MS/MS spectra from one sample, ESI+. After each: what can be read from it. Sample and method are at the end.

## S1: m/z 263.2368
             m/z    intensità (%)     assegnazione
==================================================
         67.0548               54          C5H7+
         81.0703               85          C6H9+
         95.0858              100         C7H11+
        109.1013               57         C8H13+
        121.1013               37
        123.1168               34         C9H15+
        133.1010               37
        147.1167               37        C11H15+
        245.2260               48 C18H29+ (loss of H2O)
        263.2361               37 C18H31O+ precursor
What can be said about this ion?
[M+H]+ of 2,4,6-Tri-tert-butylphenol (C18H30O); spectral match. CC(C)(C)c1cc(C(C)(C)C)cc(C(C)(C)C)c1O Stereochemistry is not determined. Elutes at 313 s.

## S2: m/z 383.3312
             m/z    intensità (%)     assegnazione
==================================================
         81.0704               67          C6H9+
         95.0858              100         C7H11+
        107.0858               90         C8H11+
        109.1014               74         C8H13+
        121.1013               87
        133.1012               49
        135.1168               75
        149.1324               80        C11H17+
        163.1481               61        C12H19+
        175.1481               56        C13H19+
Best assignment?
[M+H-H2O]+, C27H44O2, CC(C)C(=O)CCC(C)C1CCC2C3CC=C4CC(O)CCC4(C)C3CCC12C, 24-oxocholesterol (LMST01010133) [level 2]. Elutes at 384 s.

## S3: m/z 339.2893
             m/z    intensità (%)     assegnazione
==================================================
         55.0550               49          C4H7+
         57.0706               39          C4H9+
         67.0549               34          C5H7+
         69.0705              100          C5H9+
         81.0704               59          C6H9+
         83.0860               78         C6H11+
         95.0860               65         C7H11+
         97.1016               53         C7H13+
        109.1015               37         C8H13+
        121.1015               34
What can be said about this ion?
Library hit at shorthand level: MG 18:1 | C21H40O4 | [M+H-H2O]+. Elutes at 452 s.

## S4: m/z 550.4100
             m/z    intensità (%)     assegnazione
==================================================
         93.0702               69          C7H9+
         95.0859               38         C7H11+
        105.0702               54          C8H9+
        107.0858               54         C8H11+
        109.1014               40         C8H13+
        119.0857              100         C9H11+
        121.1015               75
        131.0855               37        C10H11+
        145.1014               62        C11H13+
        157.1014               41        C12H13+
What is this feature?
C32H52O6, [M+NH4]+: alisol A 24-acetate or an isomer (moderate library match). CC(=O)OC(C(O)CC(C)C1=C2CC(O)C3C4(C)CCC(=O)C(C)(C)C4CCC3(C)C2(C)CC1)C(C)(C)O. Elutes at 541 s.

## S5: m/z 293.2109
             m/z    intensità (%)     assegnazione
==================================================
         55.0549               60          C4H7+
         67.0548               73          C5H7+
         79.0547               81          C6H7+
         81.0703               51          C6H9+
         93.0702              100          C7H9+
        105.0701               52          C8H9+
        107.0858               75         C8H11+
        119.0858               54         C9H11+
        121.1014               54
        149.0957               58       C10H13O+
Identity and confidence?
FA 18:3;O2, C18H30O4, [M+H-H2O]+ (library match). The places of the oxygens and of any double bond are not determined. Elutes at 337 s.

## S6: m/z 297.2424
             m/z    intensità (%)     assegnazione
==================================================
         67.0548               70          C5H7+
         69.0704               64          C5H9+
         81.0703              100          C6H9+
         95.0859               85         C7H11+
         97.1014               62         C7H13+
        107.0857               47         C8H11+
        109.1013               56         C8H13+
        121.1013               41
        125.0962               40        C8H13O+
        135.1168               39
Identity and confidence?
Lipid FA 18:2;O (C18H32O3, [M+H]+), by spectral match. Only the carbons, unsaturation and extra oxygens of the chain are known. Elutes at 298 s.

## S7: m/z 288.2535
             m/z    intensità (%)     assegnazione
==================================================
         57.0704                5          C4H9+
         70.0656               12         C4H8N+
         88.0761               74       C4H10NO+
         95.0860                5         C7H11+
        106.0865              100      C4H12NO2+
        109.1014                4         C8H13+
        227.2003               24 C14H27O2+ (loss of C2H7NO)
Annotation?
[M+H]+ of Lauryl diethanolamide (C16H33NO3); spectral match. C(O)CN(CCO)C(=O)CCCCCCCCCCC Chain, branch and double-bond positions are not determined. Elutes at 301 s.

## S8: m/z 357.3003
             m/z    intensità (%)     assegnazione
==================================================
         67.0549               42          C5H7+
         69.0705               69          C5H9+
         81.0704               69          C6H9+
         83.0861               60         C6H11+
         95.0860               73         C7H11+
         97.1016               48         C7H13+
        107.0859               42         C8H11+
        109.1015               55         C8H13+
        121.1013              100
        135.1170               72
Identity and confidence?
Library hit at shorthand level: MG 18:1 | C21H40O4 | [M+H]+. Double-bond position and branching are not determined. Elutes at 401 s.

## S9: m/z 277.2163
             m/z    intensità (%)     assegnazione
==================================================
         67.0548               26          C5H7+
         79.0547               53          C6H7+
         81.0704               35          C6H9+
         93.0702              100          C7H9+
         95.0859               29         C7H11+
        107.0858               67         C8H11+
        109.1013               17         C8H13+
        121.1013               61
        135.1168               63
        149.1324               25        C11H17+
Identity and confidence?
C18H30O3, seen as [M+H-H2O]+: FA 18:3;O. Elutes at 405 s.

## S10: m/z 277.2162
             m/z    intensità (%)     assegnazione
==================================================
         67.0548               24          C5H7+
         69.0705               20          C5H9+
         79.0547               52          C6H7+
         81.0703               38          C6H9+
         93.0702              100          C7H9+
         95.0858               34         C7H11+
        107.0857               64         C8H11+
        121.1013               60
        135.1168               65
        149.1323               23        C11H17+
Which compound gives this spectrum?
FA 18:3;O, C18H30O3, [M+H-H2O]+ (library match). The places of the oxygens and of any double bond are not determined. Elutes at 316 s.

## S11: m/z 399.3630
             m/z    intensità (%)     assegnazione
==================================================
         57.0705                8
         71.0861                7         C5H11+
         81.0702                9          C6H9+
         83.0496                7         C5H7O+
         95.0857               12         C7H11+
         97.0651               94         C6H9O+
         97.1017                8         C7H13+
        109.0650              100         C7H9O+
        109.1013                9
        123.0806               10        C8H11O+
Best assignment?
Level 3: C28H46O | [M+H]+ | Brassicasterol or isomer | CC(C)C(C)C=CC(C)C1CCC2C3CC=C4CC(O)CCC4(C)C3CCC12C. Elutes at 580 s.

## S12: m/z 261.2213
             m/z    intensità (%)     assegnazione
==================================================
         67.0549               60          C5H7+
         81.0704               93          C6H9+
         93.0703               61          C7H9+
         95.0859               83         C7H11+
        107.0858               48         C8H11+
        109.1015               47         C8H13+
        121.1013               78
        135.1167               62
        243.2106              100 C18H27+ (loss of H2O)
        261.2213               99 C18H29O+ precursor
Annotation?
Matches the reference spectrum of FA 18:3: C18H30O2, ion [M+H-H2O]+. The chain is known only by its carbons and double bonds. Elutes at 386 s.

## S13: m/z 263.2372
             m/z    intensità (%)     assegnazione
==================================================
         57.0706               27          C4H9+
         67.0549               54          C5H7+
         81.0705               95          C6H9+
         95.0860              100         C7H11+
        109.1015               66         C8H13+
        123.1171               34         C9H15+
        133.1013               33
        147.1170               28        C11H15+
        245.2265               43 C18H29+ (loss of H2O)
        263.2370               32 C18H31O+ precursor
What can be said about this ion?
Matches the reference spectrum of 2,4,6-Tri-tert-butylphenol. Formula C18H30O, ion [M+H]+, structure CC(C)(C)c1cc(C(C)(C)C)c(O)c(C(C)(C)C)c1. Isomers are not excluded. Elutes at 441 s.

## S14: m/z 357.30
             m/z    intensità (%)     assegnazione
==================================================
         57.0706               78          C4H9+
         67.0548               52          C5H7+
         69.0705               85          C5H9+
         81.0704               89          C6H9+
         83.0860               66         C6H11+
         95.0859              100         C7H11+
         97.1016               53         C7H13+
        109.1013               53         C8H13+
        121.1014               98
        135.1169               67
What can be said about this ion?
[M+H]+ of MG 18:1, C21H40O4; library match, given at the level the spectrum supports. Double-bond position and branching are not determined. Elutes at 358 s.

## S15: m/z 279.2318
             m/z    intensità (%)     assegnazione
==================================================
         67.0549               79          C5H7+
         69.0705               16          C5H9+
         81.0704              100          C6H9+
         83.0859               10         C6H11+
         93.0702               10          C7H9+
         95.0859               87         C7H11+
         97.0651               13         C6H9O+
        109.1014               57         C8H13+
        121.1013               11
        123.1170               31         C9H15+
What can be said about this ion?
FA 18:2;O, C18H32O3, [M+H-H2O]+ (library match). Elutes at 414 s.

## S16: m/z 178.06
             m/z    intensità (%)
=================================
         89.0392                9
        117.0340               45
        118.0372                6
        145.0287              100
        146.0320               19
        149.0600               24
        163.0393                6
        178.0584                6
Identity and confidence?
Unknown. Elutes at 468 s.

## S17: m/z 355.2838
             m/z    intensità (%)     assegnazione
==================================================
         67.0550               14
         69.0705               15
         81.0704               27          C6H9+
         83.0862               12         C6H11+
         95.0860               27         C7H11+
        109.1016               20         C8H13+
        121.1015               15
        137.0599               22
        308.9003               16
        355.2824              100 C21H39O4+ precursor
What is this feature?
[M+H]+ of C21H38O4. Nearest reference: MG 18:2; the fit is partial. Elutes at 420 s.

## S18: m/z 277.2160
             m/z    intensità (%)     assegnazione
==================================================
         67.0549               39          C5H7+
         69.0705               37          C5H9+
         79.0548               50          C6H7+
         81.0704               50          C6H9+
         93.0703              100          C7H9+
         95.0860               28         C7H11+
        105.0702               28          C8H9+
        107.0859               58         C8H11+
        121.1014               25
        277.2164               49 C18H29O2+ precursor
What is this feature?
Lipid FA 18:4 (C18H28O2, [M+H]+), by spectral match. The chain is known only by its carbons and double bonds. Elutes at 363 s.

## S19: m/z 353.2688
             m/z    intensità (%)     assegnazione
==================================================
         67.0548               69          C5H7+
         81.0704              100          C6H9+
         93.0703               57          C7H9+
         95.0859               87         C7H11+
        107.0858               56         C8H11+
        109.1015               59         C8H13+
        121.1014               59
        135.1169               50
        149.1324               39        C11H17+
        261.2212               49 C18H29O+ (loss of C3H8O3)
What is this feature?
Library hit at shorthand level: MG 18:3 | C21H36O4 | [M+H]+. Elutes at 313 s.

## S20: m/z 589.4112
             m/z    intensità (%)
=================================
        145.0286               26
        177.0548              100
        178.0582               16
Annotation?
Unassigned. Elutes at 488 s.

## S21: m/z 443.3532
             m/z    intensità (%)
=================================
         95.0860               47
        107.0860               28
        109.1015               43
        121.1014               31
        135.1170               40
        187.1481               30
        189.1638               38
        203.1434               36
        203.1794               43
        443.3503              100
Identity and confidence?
No annotation. Elutes at 403 s.

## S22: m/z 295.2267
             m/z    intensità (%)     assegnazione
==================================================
         55.0185               34         C3H3O+
         55.0549               39          C4H7+
         57.0705               37          C4H9+
         67.0548               41          C5H7+
         69.0705               41          C5H9+
         81.0703               47          C6H9+
         83.0859               53         C6H11+
         95.0858               38         C7H11+
        111.0807              100        C7H11O+
        133.1012               43
Identity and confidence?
Level 3: C18H30O3 | [M+H]+ | FA 18:3;O or isomer. Only the carbons, unsaturation and extra oxygens of the chain are known. Elutes at 321 s.

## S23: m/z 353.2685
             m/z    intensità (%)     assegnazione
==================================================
         67.0548               71          C5H7+
         81.0703              100          C6H9+
         93.0702               55          C7H9+
         95.0858               82         C7H11+
        107.0857               49         C8H11+
        109.1013               47         C8H13+
        121.1011               51
        135.1167               45
        149.1323               37        C11H17+
        261.2209               47 C18H29O+ (loss of C3H8O3)
Annotation?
MG 18:3, C21H36O4, [M+H]+ (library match). The chain is known only by its carbons and double bonds. Elutes at 343 s.

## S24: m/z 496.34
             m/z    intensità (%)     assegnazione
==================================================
         60.0815                6        C3H10N+
         86.0969               21        C5H12N+
        104.1073               73       C5H14NO+
        124.9999                7       C2H6O4P+
        184.0733              100     C5H15NO4P+
What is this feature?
Lipid: LPC 16:0 (C24H50NO7P, [M+H]+). Elutes at 361 s.

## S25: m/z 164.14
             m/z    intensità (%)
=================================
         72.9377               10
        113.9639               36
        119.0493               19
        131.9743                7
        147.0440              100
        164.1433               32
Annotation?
Not annotated. Elutes at 448 s.

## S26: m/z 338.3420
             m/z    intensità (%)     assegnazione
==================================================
         57.0706               73          C4H9+
         69.0705               99          C5H9+
         71.0861               53         C5H11+
         81.0704               52          C6H9+
         83.0860              100         C6H11+
         95.0859               55         C7H11+
         97.1015               87         C7H13+
        111.1171               38         C8H15+
        121.1014               35
        135.1169               38
What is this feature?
[M+H]+ of FA 22:1 amide, C22H43NO; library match, given at the level the spectrum supports. The chain is known only by its carbons and double bonds. Elutes at 503 s.

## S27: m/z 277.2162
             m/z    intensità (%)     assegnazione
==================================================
         67.0547               41          C5H7+
         69.0704               35          C5H9+
         79.0546               44          C6H7+
         81.0703               56          C6H9+
         93.0702              100          C7H9+
         95.0859               43         C7H11+
        107.0858               61         C8H11+
        121.1012               68
        135.1166               54
        149.1323               33        C11H17+
Which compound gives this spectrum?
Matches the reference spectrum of FA 18:3;O: C18H30O3, ion [M+H-H2O]+. Only the carbons, unsaturation and extra oxygens of the chain are known. Elutes at 272 s.

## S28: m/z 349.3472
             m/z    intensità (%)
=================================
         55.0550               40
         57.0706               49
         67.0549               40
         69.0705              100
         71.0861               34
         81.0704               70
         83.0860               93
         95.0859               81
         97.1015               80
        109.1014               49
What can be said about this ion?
Not annotated. Elutes at 493 s.

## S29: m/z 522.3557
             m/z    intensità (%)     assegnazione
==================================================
         60.0815                6        C3H10N+
         86.0969               25        C5H12N+
        104.1073               74       C5H14NO+
        124.9999                8       C2H6O4P+
        184.0733              100     C5H15NO4P+
What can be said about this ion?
[M+H]+ of LPC 18:1, C26H52NO7P (rule-based lipid annotation). The chain is known only by its carbons and double bonds. Elutes at 372 s.

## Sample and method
Organism or sample type: Euphorbiaceae
Acquired on: Q-Exactive Plus
Preparation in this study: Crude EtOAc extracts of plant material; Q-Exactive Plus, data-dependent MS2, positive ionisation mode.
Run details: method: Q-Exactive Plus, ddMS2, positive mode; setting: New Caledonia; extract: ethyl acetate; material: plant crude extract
Dataset: New Caledonian Euphorbiaceae part1
